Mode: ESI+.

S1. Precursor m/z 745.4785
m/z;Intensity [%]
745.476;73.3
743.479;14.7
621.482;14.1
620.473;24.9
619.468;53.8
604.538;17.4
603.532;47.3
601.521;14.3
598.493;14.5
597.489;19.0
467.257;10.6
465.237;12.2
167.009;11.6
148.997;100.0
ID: Ion C41H71NaO8P+, likely [M+Na]+ of C41H71O8P; structure open. It comes off at 9.4 min.
Candidates for C41H71O8P [M+Na]+, with the chance of each: 30% CCC=CCC=CCC=CCCCCCCCC(=O)OC(COC(=O)CCCCCCCC=CCC=CCCCCC)COP(=O)(O)OCC | 70% none of these
Fragment ions: 148.997 = C2H7NaO4P+ | 465.237 = C23H39NaO6P+ | 467.257 = C25H40O6P+ | 597.489 = C39H65O4+ | 601.521 = C39H69O4+ | 603.532 = C39H71O4+ | 621.482 = C39H66NaO4+ | 745.476 = C41H71NaO8P+ precursor

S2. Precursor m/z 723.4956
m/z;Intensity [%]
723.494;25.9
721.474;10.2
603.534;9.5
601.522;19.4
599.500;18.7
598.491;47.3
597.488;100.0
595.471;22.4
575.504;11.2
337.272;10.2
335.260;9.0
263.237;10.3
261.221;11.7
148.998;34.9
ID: Ion C41H72O8P+, likely [M+H]+ of C41H71O8P; structure open. It comes off at 9.4 min.
Candidates for C41H71O8P [M+H]+, with the chance of each: 30% CCC=CCC=CCC=CCCCCCCCC(=O)OC(COC(=O)CCCCCCCC=CCC=CCCCCC)COP(=O)(O)OCC | 70% none of these
Fragment ions: 261.221 = C18H29O+ | 263.237 = C18H31O+ | 337.272 = C21H37O3+ | 575.504 = C37H67O4+ | 597.488 = C39H65O4+ | 599.500 = C39H67O4+ | 603.534 = C39H71O4+ | 723.494 = C41H72O8P+ precursor

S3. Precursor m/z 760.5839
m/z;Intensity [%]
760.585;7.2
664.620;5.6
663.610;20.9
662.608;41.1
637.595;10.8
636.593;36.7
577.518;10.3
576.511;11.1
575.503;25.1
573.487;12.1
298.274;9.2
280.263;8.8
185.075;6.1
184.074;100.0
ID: Lipid: PC 34:1 (C42H82NO8P, [M+H]+). It comes off at 9.6 min.
Fragment ions: 184.074 = C5H15NO4P+ | 280.263 = C18H34NO+ | 298.274 = C18H36NO2+ | 575.503 = C37H67O4+ | 577.518 = C37H69O4+ | 636.593 = C40H78NO4+ | 662.608 = C42H80NO4+ (H3PO4 lost) | 760.585 = C42H83NO8P+ precursor

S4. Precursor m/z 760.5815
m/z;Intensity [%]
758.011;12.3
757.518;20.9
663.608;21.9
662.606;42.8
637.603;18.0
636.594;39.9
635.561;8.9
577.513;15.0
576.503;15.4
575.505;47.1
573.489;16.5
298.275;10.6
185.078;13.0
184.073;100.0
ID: Fragments are those of a phosphatidylcholine. Mass fits PC 34:1, C42H82NO8P, as [M+H]+. It comes off at 9.9 min.
Fragment ions: 184.073 = C5H15NO4P+ | 298.275 = C18H36NO2+ | 575.505 = C37H67O4+ | 635.561 = C40H75O5+ | 636.594 = C40H78NO4+ | 662.606 = C42H80NO4+ (H3PO4 lost)

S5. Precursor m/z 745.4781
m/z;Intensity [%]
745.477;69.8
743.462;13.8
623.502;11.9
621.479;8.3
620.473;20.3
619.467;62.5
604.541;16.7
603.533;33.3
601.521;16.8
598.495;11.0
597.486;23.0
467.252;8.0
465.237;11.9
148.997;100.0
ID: Ion C41H71NaO8P+, likely [M+Na]+ of C41H71O8P; structure open. It comes off at 9.6 min.
Candidates for C41H71O8P [M+Na]+, with the chance of each: 30% CCC=CCC=CCC=CCCCCCCCC(=O)OC(COC(=O)CCCCCCCC=CCC=CCCCCC)COP(=O)(O)OCC | 70% none of these
Fragment ions: 148.997 = C2H7NaO4P+ | 465.237 = C23H39NaO6P+ | 467.252 = C23H41NaO6P+ | 601.521 = C39H69O4+ | 603.533 = C39H71O4+ | 623.502 = C39H68NaO4+ | 745.477 = C41H71NaO8P+ precursor

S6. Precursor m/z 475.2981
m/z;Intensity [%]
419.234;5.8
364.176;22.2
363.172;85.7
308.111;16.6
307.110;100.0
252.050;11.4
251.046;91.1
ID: Ion C28H44O4P+, likely [M+H]+ of C28H43O4P; structure open. It comes off at 8.3 min.
Candidates for C28H43O4P [M+H]+, with the chance of each: 30% bis(2,4-ditert-butylphenyl) hydrogen phosphate, CC(C)(C)c1ccc(OP(=O)(O)Oc2ccc(C(C)(C)C)cc2C(C)(C)C)c(C(C)(C)C)c1 | 7% bis(2,6-ditert-butylphenyl) hydrogen phosphate, CC(C)(C)c1cccc(C(C)(C)C)c1OP(=O)(O)Oc1c(C(C)(C)C)cccc1C(C)(C)C | 4% CC(C)(C)CC(C)(C)c1ccc(OP(=O)(O)Oc2ccc(C(C)(C)CC(C)(C)C)cc2)cc1 | 3% bis(3,5-ditert-butylphenyl) hydrogen phosphate, CC(C)(C)c1cc(OP(=O)(O)Oc2cc(C(C)(C)C)cc(C(C)(C)C)c2)cc(C(C)(C)C)c1 | 56% none of these
Fragment ions: 251.046 = C12H12O4P+ | 307.110 = C16H20O4P+ | 363.172 = C20H28O4P+ | 419.234 = C24H36O4P+ (C4H8 lost)

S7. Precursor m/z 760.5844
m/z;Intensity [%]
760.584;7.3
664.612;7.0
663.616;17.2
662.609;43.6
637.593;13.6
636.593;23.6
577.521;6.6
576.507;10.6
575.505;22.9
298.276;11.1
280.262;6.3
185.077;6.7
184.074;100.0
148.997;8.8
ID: Lipid: PC 34:1 (C42H82NO8P, [M+H]+). It comes off at 9.6 min.
Fragment ions: 184.074 = C5H15NO4P+ | 280.262 = C18H34NO+ | 575.505 = C37H67O4+ | 636.593 = C40H78NO4+ | 662.609 = C42H80NO4+ (H3PO4 lost) | 760.584 = C42H83NO8P+ precursor

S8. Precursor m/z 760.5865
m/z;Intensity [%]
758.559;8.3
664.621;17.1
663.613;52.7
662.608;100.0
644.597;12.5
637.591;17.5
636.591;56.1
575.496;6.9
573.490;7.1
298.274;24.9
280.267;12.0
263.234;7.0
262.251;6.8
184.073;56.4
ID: Level 3: PC 34:1 | C42H82NO8P | [M+H]+. It comes off at 9.0 min.
Fragment ions: 184.073 = C5H15NO4P+ | 298.274 = C18H36NO2+ | 636.591 = C40H78NO4+ | 662.608 = C42H80NO4+ (H3PO4 lost) | 664.621 = C42H82NO4+ (HO4P lost)

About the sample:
Source given for the study: food metagenome
Acquired on: maXis
Setting: solid material, frozen
Extract: ethanol-water (19:1)
Method: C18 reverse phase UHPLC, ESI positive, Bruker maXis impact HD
Material: Meat_sticks_baby_food_NS_as_to_type_of_meat
Project: GFOP - Food - Beverage - Data set 1
Tags: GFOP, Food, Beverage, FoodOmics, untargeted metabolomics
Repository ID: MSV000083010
